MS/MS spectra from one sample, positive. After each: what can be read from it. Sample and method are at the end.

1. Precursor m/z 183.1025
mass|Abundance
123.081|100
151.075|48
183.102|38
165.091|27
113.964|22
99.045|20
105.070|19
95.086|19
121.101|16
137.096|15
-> Ion formula C10H15O3+; adduct and structure open. tR 344 s.
Peak assignments: 183.102: C10H15O3+ precursor; 165.091: C10H13O2+ (loss of H2O); 151.075: C9H11O2+ (loss of CH4O); 137.096: C9H13O+ (loss of CH2O2); 123.081: C8H11O+ (loss of C2H4O2); 121.101: C9H13+ (loss of CH2O3); 105.070: C8H9+ (loss of C2H6O3); 99.045: C5H7O2+ (loss of C5H8O); 95.086: C7H11+ (loss of C3H4O3)

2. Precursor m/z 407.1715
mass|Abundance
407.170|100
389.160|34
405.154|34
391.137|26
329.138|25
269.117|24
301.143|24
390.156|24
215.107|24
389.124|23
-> Ion C21H27O8+, likely [M+H]+ of C21H26O8; structure open. tR 345 s.
Peak assignments: 407.170: C21H27O8+ precursor; 389.160: C21H25O7+ (loss of H2O); 329.138: C19H21O5+ (loss of C2H6O3); 301.143: C18H21O4+; 269.117: C17H17O3+; 215.107: C14H15O2+
Structure candidates for C21H26O8 [M+H]+, most likely first: Ailantinol A, COC(=O)C(C)C1CC(=O)OC2CC3C(C)=CC(=O)C(O)C3(C)C3C(=O)OCC213: 10%; C=C1C(O)C2(O)OCC34C(CC5C(C)=CC(=O)C(O)C5(C)C23)OC(=O)C(OC)C14: 5%; other: 85%

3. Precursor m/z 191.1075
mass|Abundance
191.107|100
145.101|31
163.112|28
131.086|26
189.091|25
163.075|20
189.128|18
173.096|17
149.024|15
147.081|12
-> Ion formula C12H15O2+; adduct and structure open. tR 346 s.
Peak assignments: 191.107: C12H15O2+ precursor; 173.096: C12H13O+ (loss of H2O); 163.112: C11H15O+ (loss of CO); 163.075: C10H11O2+ (loss of C2H4); 147.081: C10H11O+ (loss of C2H4O); 145.101: C11H13+ (loss of CH2O2); 131.086: C10H11+ (loss of C2H4O2)

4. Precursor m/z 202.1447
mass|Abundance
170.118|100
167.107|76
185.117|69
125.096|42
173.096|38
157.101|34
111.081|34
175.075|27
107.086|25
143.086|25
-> Ion formula C10H20NO3+; adduct and structure open. tR 347 s.
Peak assignments: 185.117: C10H17O3+ (loss of NH3); 170.118: C9H16NO2+ (loss of CH4O); 167.107: C10H15O2+ (loss of H2O + NH3); 125.096: C8H13O+ (loss of C2H7NO2); 111.081: C7H11O+ (loss of C3H9NO2); 107.086: C8H11+ (loss of C2H9NO3)

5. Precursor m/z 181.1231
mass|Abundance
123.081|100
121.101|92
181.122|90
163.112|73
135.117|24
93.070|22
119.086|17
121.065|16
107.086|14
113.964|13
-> Ion formula C11H17O2+; adduct and structure open. tR 347 s.
Peak assignments: 181.122: C11H17O2+ precursor; 163.112: C11H15O+ (loss of H2O); 135.117: C10H15+ (loss of CH2O2); 123.081: C8H11O+ (loss of C3H6O); 121.101: C9H13+ (loss of C2H4O2); 121.065: C8H9O+ (loss of C3H8O); 119.086: C9H11+ (loss of C2H6O2); 107.086: C8H11+ (loss of C3H6O2); 93.070: C7H9+ (loss of C4H8O2)

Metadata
Listed for the study as a whole: Synechococcus, environmental samples
Mass spectrometer: Q Exactive HF-X
Preparation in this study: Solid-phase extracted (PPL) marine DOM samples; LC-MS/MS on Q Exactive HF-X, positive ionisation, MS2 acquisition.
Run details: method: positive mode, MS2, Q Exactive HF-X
Project: DOM Interlab-LCMS 2021 - lab 18
